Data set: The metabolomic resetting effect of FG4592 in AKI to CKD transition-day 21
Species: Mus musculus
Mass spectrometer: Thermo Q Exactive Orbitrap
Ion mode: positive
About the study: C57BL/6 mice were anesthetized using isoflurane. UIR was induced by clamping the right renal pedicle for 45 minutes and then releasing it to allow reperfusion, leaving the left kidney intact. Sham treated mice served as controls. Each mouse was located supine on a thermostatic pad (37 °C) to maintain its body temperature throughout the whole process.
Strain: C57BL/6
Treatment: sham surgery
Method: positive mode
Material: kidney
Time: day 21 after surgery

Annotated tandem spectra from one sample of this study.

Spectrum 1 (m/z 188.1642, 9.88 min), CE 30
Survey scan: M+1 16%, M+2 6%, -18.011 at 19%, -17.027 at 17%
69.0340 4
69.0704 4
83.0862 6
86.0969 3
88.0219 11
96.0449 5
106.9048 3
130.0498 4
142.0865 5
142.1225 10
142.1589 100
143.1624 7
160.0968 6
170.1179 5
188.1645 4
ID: Likely formula C10H21NO2 ([M+H]+, ion C10H22NO2+). Class: Carboxylic acids and derivatives.
Fragment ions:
  m/z 188.1645 C10H22NO2+ (precursor)
  m/z 142.1589 C9H20N+ (CH2O2 lost)
  m/z 142.1225 C8H16NO+ (C2H6O lost)
  m/z 83.0862 C6H11+
  m/z 69.0704 C5H9+

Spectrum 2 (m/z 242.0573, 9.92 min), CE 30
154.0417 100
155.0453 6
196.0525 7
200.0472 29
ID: Likely formula C11H12ClNO3 ([M+H]+, ion C11H13ClNO3+). Class: Carboxylic acids and derivatives.
Fragment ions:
  m/z 200.0472 C9H11ClNO2+ (C2H2O lost)
  m/z 196.0525 C10H11ClNO+ (CH2O2 lost)
  m/z 154.0417 C8H9ClN+ (C3H4O3 lost)
Structure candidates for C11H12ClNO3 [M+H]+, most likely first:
  N-acetyl-4-chlorophenylalanine, CC(=O)NC(Cc1ccc(Cl)cc1)C(=O)O (19%)
  2-acetamido-3-(3-chlorophenyl)propanoic acid, CC(=O)NC(Cc1cccc(Cl)c1)C(=O)O (9%)
  2-acetamido-3-(2-chlorophenyl)propanoic acid, CC(=O)NC(Cc1ccccc1Cl)C(=O)O (7%)
  not listed (65%)

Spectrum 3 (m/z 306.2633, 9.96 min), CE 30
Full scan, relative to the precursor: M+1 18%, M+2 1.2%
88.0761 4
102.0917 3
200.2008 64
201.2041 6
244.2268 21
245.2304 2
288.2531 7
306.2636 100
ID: Likely formula C16H35NO4 ([M+H]+, ion C16H36NO4+).
Fragment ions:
  m/z 306.2636 C16H36NO4+ (precursor)
  m/z 288.2531 C16H34NO3+ (H2O lost)
  m/z 244.2268 C14H30NO2+ (C2H6O2 lost)
  m/z 200.2008 C12H26NO+
  m/z 102.0917 C5H12NO+
  m/z 88.0761 C4H10NO+

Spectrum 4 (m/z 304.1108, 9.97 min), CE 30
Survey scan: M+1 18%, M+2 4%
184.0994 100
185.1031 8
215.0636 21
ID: Ion C15H18N3O2S+; neutral C15H17N3O2S, RDBE 9; structure open.
Fragment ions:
  m/z 215.0636 C12H11N2S+ (C3H7NO2 lost)
  m/z 184.0994 C12H12N2+•

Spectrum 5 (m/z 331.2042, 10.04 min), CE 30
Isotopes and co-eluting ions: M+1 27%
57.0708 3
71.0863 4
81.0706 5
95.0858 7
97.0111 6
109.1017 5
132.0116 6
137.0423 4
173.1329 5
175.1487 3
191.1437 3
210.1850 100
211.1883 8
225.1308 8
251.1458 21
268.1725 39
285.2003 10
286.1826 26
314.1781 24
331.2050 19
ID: The ion is C16H31N2O3S+. Class: Carboxylic acids and derivatives.
Fragment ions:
  m/z 331.2050 C16H31N2O3S+ (precursor)
  m/z 314.1781 C16H28NO3S+ (NH3 lost)
  m/z 285.2003 C15H29N2OS+ (CH2O2 lost)
  m/z 225.1308 C13H21OS+
  m/z 210.1850 C13H24NO+
  m/z 173.1329 C13H17+
  m/z 132.0116 C4H6NO2S+
  m/z 109.1017 C8H13+
  m/z 97.0111 C5H5S+
  m/z 95.0858 C7H11+
  m/z 81.0706 C6H9+

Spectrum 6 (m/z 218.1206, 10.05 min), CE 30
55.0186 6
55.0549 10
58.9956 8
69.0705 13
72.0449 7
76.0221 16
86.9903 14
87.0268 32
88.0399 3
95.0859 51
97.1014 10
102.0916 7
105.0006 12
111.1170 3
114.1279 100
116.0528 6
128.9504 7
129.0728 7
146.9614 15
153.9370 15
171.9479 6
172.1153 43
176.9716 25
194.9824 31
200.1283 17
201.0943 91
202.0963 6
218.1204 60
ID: Likely formula C10H19NO2S ([M+H]+, ion C10H20NO2S+). Class: Carboxylic acids and derivatives.
Fragment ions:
  m/z 218.1204 C10H20NO2S+ (precursor)
  m/z 201.0943 C10H17O2S+ (NH3 lost)
  m/z 172.1153 C9H18NS+ (CH2O2 lost)
  m/z 129.0728 C7H13S+ (C3H7NO2 lost)
  m/z 116.0528 C5H10NS+
  m/z 114.1279 C7H16N+
  m/z 105.0006 C3H5O2S+
  m/z 102.0916 C5H12NO+
  m/z 97.1014 C7H13+
  m/z 95.0859 C7H11+
  m/z 87.0268 C4H7S+
  m/z 86.9903 C3H3OS+
  m/z 76.0221 C2H6NS+
  m/z 72.0449 C3H6NO+
  m/z 69.0705 C5H9+
  m/z 58.9956 C2H3S+
  m/z 55.0549 C4H7+
  m/z 55.0186 C3H3O+
Structure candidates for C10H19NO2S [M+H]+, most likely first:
  2-hexyl-1,3-thiazolidine-4-carboxylic acid, CCCCCCC1NC(C(=O)O)CS1 (38%)
  not listed (62%)

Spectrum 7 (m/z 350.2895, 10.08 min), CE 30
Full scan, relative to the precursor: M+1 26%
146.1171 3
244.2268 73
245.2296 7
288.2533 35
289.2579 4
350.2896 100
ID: Likely formula C18H39NO5 ([M+H]+, ion C18H40NO5+).
Fragment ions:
  m/z 350.2896 C18H40NO5+ (precursor)
  m/z 288.2533 C16H34NO3+ (C2H6O2 lost)
  m/z 244.2268 C14H30NO2+
Structure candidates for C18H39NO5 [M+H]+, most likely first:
  CCCCCCCCN(CCOCCO)CCOCCOCCO (in silico) (19%)
  not listed (81%)

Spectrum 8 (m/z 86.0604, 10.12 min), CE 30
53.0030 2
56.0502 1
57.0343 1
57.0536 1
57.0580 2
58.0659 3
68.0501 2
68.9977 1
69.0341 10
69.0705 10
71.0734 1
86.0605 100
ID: Likely formula C4H7NO ([M+H]+, ion C4H8NO+).
Fragment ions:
  m/z 86.0605 C4H8NO+ (precursor)
  m/z 69.0341 C4H5O+ (NH3 lost)
  m/z 68.0501 C4H6N+ (H2O lost)
  m/z 58.0659 C3H8N+ (CO lost)
  m/z 57.0343 C3H5O+ (CH3N lost)
  m/z 56.0502 C3H6N+ (CH2O lost)
Structure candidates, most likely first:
  2-Pyrrolidinone, OC1=NCCC1 as [M+H]+ (12%)
  gamma-Aminobutyric acid, NCCCC(=O)O as [M+H-H2O]+ (4%)
  not listed (84%)

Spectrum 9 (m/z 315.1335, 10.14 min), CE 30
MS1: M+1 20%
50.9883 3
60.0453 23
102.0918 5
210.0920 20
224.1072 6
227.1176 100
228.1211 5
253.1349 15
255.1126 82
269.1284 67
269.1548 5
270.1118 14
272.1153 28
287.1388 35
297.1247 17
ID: Likely formula C17H18N2O4 ([M+H]+, ion C17H19N2O4+).
Fragment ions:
  m/z 297.1247 C17H17N2O3+ (H2O lost)
  m/z 287.1388 C16H19N2O3+ (CO lost)
  m/z 272.1153 C15H16N2O3+•
  m/z 269.1284 C16H17N2O2+ (CH2O2 lost)
  m/z 255.1126 C15H15N2O2+ (C2H4O2 lost)
  m/z 253.1349 C16H17N2O+ (CH2O3 lost)
  m/z 227.1176 C14H15N2O+ (C3H4O3 lost)
  m/z 224.1072 C15H14NO+ (C2H5NO3 lost)
  m/z 210.0920 C14H12NO+
  m/z 102.0918 C5H12NO+
  m/z 60.0453 C2H6NO+
Structure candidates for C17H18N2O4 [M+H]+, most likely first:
  C=CC1=C(C)C(=O)NC1=Cc1[nH]c(C=O)c(CCC(=O)O)c1C (18%)
  C=CC1=C(C)C(=Cc2[nH]c(C=O)c(CCC(=O)O)c2C)NC1=O (9%)
  not listed (73%)

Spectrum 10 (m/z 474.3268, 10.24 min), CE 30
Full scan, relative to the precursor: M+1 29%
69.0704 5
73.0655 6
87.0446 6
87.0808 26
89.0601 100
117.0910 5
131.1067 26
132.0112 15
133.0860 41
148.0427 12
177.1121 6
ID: Likely formula C21H44O10 ([M+NH4]+, ion C21H48NO10+). Class: Organooxygen compounds.
Fragment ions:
  m/z 177.1121 C8H17O4+
  m/z 133.0860 C6H13O3+
  m/z 131.1067 C7H15O2+
  m/z 117.0910 C6H13O2+
  m/z 89.0601 C4H9O2+
  m/z 87.0808 C5H11O+
  m/z 87.0446 C4H7O2+
  m/z 73.0655 C4H9O+
  m/z 69.0704 C5H9+
Structure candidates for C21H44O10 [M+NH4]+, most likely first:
  CCCOCCOCCOCCOCCOCCOCCOCCOCCOCCO (44%)
  CC(C)OCCOCCOCCOCCOCCOCCOCCOCCOCCO (14%)
  CC(C)C(O)COCCOCCOCCOCCOCCOCCOCCOCCO (4%)
  not listed (38%)

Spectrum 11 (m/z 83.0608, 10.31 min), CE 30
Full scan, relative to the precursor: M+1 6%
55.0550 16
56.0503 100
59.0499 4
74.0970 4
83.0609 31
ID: Unknown.

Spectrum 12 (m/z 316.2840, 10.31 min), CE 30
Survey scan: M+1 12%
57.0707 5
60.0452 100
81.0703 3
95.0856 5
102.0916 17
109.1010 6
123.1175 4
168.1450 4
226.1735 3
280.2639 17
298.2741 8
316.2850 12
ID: The ion is C18H38NO3+.
Fragment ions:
  m/z 316.2850 C18H38NO3+ (precursor)
  m/z 298.2741 C18H36NO2+ (H2O lost)
  m/z 280.2639 C18H34NO+ (2 H2O lost)
  m/z 109.1010 C8H13+
  m/z 102.0916 C5H12NO+
  m/z 95.0856 C7H11+
  m/z 60.0452 C2H6NO+
  m/z 57.0707 C4H9+

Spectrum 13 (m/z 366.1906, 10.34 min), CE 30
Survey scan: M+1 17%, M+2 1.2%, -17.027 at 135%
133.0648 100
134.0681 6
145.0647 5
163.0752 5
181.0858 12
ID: The ion is C19H28NO6+.
Fragment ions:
  m/z 181.0858 C10H13O3+
  m/z 163.0752 C10H11O2+
  m/z 145.0647 C10H9O+
  m/z 133.0648 C9H9O+

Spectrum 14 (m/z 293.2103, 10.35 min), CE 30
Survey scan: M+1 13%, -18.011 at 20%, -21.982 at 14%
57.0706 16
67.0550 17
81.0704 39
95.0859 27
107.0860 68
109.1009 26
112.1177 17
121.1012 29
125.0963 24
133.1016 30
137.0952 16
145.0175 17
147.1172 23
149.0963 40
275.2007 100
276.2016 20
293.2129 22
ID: The ion is C18H29O3+.
Fragment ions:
  m/z 293.2129 C18H29O3+ (precursor)
  m/z 275.2007 C18H27O2+ (H2O lost)
  m/z 149.0963 C10H13O+
  m/z 147.1172 C11H15+
  m/z 133.1016 C10H13+
  m/z 125.0963 C8H13O+
  m/z 121.1012 C9H13+
  m/z 109.1009 C8H13+
  m/z 107.0860 C8H11+
  m/z 95.0859 C7H11+
  m/z 81.0704 C6H9+
  m/z 67.0550 C5H7+
  m/z 57.0706 C4H9+

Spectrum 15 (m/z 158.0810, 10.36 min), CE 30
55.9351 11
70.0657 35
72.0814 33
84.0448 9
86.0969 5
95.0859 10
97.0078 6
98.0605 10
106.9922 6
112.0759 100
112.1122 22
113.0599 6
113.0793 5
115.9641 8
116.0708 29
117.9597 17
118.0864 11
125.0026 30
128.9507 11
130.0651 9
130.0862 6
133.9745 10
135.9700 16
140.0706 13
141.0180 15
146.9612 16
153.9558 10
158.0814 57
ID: The ion is C7H12NO3+.
Fragment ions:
  m/z 158.0814 C7H12NO3+ (precursor)
  m/z 140.0706 C7H10NO2+ (H2O lost)
  m/z 130.0862 C6H12NO2+ (CO lost)
  m/z 116.0708 C5H10NO2+ (C2H2O lost)
  m/z 113.0599 C6H9O2+ (CH3NO lost)
  m/z 112.0759 C6H10NO+ (CH2O2 lost)
  m/z 98.0605 C5H8NO+ (C2H4O2 lost)
  m/z 86.0969 C5H12N+ (C2O3 lost)
  m/z 84.0448 C4H6NO+ (C3H6O2 lost)
  m/z 72.0814 C4H10N+ (C3H2O3 lost)
  m/z 70.0657 C4H8N+ (C3H4O3 lost)
Structure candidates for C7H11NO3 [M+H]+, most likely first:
  N-acetylproline, CC(=O)N1CCCC1C(=O)O (12%)
  not listed (88%)

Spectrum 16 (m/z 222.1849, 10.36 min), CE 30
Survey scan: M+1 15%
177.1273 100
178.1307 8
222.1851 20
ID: The ion is C14H24NO+.
Fragment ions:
  m/z 222.1851 C14H24NO+ (precursor)
  m/z 177.1273 C12H17O+ (C2H7N lost)

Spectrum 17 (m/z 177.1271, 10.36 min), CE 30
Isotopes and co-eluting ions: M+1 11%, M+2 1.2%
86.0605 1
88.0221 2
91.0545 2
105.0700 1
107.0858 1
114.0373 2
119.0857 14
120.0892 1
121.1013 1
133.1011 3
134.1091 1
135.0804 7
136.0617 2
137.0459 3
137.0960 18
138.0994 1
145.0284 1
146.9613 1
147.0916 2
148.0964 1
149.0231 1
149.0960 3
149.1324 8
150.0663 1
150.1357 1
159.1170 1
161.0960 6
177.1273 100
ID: The ion is C12H17O+. Co-elutes with 16, which gives this ion as a fragment: possibly formed in the source.
Fragment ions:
  m/z 177.1273 C12H17O+ (precursor)
  m/z 161.0960 C11H13O+ (CH4 lost)
  m/z 159.1170 C12H15+ (H2O lost)
  m/z 149.1324 C11H17+ (CO lost)
  m/z 149.0960 C10H13O+ (C2H4 lost)
  m/z 137.0960 C9H13O+ (C3H4 lost)
  m/z 135.0804 C9H11O+ (C3H6 lost)
  m/z 133.1011 C10H13+ (C2H4O lost)
  m/z 121.1013 C9H13+ (C3H4O lost)
  m/z 119.0857 C9H11+ (C3H6O lost)
  m/z 107.0858 C8H11+ (C4H6O lost)
  m/z 105.0700 C8H9+ (C4H8O lost)
  m/z 91.0545 C7H7+ (C5H10O lost)

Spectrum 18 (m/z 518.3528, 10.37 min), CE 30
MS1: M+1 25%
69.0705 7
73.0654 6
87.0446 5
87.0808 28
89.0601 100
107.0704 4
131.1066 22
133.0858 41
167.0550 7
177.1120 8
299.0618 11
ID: Likely formula C23H48O11 ([M+NH4]+, ion C23H52NO11+). Class: Organooxygen compounds.
Fragment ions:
  m/z 177.1120 C8H17O4+
  m/z 167.0550 C5H11O6+
  m/z 133.0858 C6H13O3+
  m/z 131.1066 C7H15O2+
  m/z 107.0704 C4H11O3+
  m/z 89.0601 C4H9O2+
  m/z 87.0808 C5H11O+
  m/z 87.0446 C4H7O2+
  m/z 73.0654 C4H9O+
  m/z 69.0705 C5H9+
Structure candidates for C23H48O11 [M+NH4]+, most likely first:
  CCCOCCOCCOCCOCCOCCOCCOCCOCCOCCOCCO (22%)
  CC(C)OCCOCCOCCOCCOCCOCCOCCOCCOCCOCCO (18%)
  not listed (60%)

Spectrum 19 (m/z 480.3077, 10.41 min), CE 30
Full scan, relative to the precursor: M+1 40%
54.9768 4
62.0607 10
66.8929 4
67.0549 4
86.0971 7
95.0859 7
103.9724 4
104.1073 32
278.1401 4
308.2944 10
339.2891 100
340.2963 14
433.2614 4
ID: lysophosphatidylethanolamine; LPE 18:1; C23H46NO7P; [M+H]+. Double-bond position and branching are not determined.
Fragment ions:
  m/z 339.2891 C21H39O3+
  m/z 95.0859 C7H11+
  m/z 67.0549 C5H7+
  m/z 62.0607 C2H8NO+

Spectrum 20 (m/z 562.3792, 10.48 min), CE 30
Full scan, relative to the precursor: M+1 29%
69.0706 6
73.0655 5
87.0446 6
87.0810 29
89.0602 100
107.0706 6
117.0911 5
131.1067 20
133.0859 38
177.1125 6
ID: Likely formula C25H52O12 ([M+NH4]+, ion C25H56NO12+). Class: Organooxygen compounds.
Fragment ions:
  m/z 177.1125 C8H17O4+
  m/z 133.0859 C6H13O3+
  m/z 131.1067 C7H15O2+
  m/z 117.0911 C6H13O2+
  m/z 107.0706 C4H11O3+
  m/z 89.0602 C4H9O2+
  m/z 87.0810 C5H11O+
  m/z 87.0446 C4H7O2+
  m/z 73.0655 C4H9O+
  m/z 69.0706 C5H9+
Structure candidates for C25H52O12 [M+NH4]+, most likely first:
  CCCOCCOCCOCCOCCOCCOCCOCCOCCOCCOCCOCCO (43%)
  CC(C)OCCOCCOCCOCCOCCOCCOCCOCCOCCOCCOCCO (24%)
  not listed (33%)

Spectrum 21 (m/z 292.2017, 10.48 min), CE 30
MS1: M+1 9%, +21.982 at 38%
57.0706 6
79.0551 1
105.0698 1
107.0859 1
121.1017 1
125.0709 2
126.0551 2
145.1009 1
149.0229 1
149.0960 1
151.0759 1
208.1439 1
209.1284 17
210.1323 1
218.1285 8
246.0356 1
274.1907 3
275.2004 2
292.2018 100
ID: The ion is C16H26N3O2+. Class: Organonitrogen compounds.
Fragment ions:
  m/z 292.2018 C16H26N3O2+ (precursor)
  m/z 275.2004 C16H25N3O+•
  m/z 218.1285 C12H16N3O+ (C4H10O lost)
  m/z 209.1284 C11H17N2O2+ (C5H9N lost)
  m/z 151.0759 C9H11O2+
  m/z 149.0960 C10H13O+
  m/z 145.1009 C11H13+
  m/z 126.0551 C6H8NO2+
  m/z 125.0709 C6H9N2O+
  m/z 57.0706 C4H9+

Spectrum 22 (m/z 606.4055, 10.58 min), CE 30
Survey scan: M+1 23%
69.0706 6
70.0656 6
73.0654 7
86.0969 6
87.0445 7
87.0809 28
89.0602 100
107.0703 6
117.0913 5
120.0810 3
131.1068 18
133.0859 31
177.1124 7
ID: Likely formula C27H56O13 ([M+NH4]+, ion C27H60NO13+). Class: Organooxygen compounds.
Fragment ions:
  m/z 177.1124 C8H17O4+
  m/z 133.0859 C6H13O3+
  m/z 131.1068 C7H15O2+
  m/z 117.0913 C6H13O2+
  m/z 107.0703 C4H11O3+
  m/z 89.0602 C4H9O2+
  m/z 87.0809 C5H11O+
  m/z 87.0445 C4H7O2+
  m/z 73.0654 C4H9O+
  m/z 69.0706 C5H9+
Structure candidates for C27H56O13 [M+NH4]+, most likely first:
  CCCOCCOCCOCCOCCOCCOCCOCCOCCOCCOCCOCCOCCO (28%)
  CC(C)OCCOCCOCCOCCOCCOCCOCCOCCOCCOCCOCCOCCO (24%)
  not listed (48%)
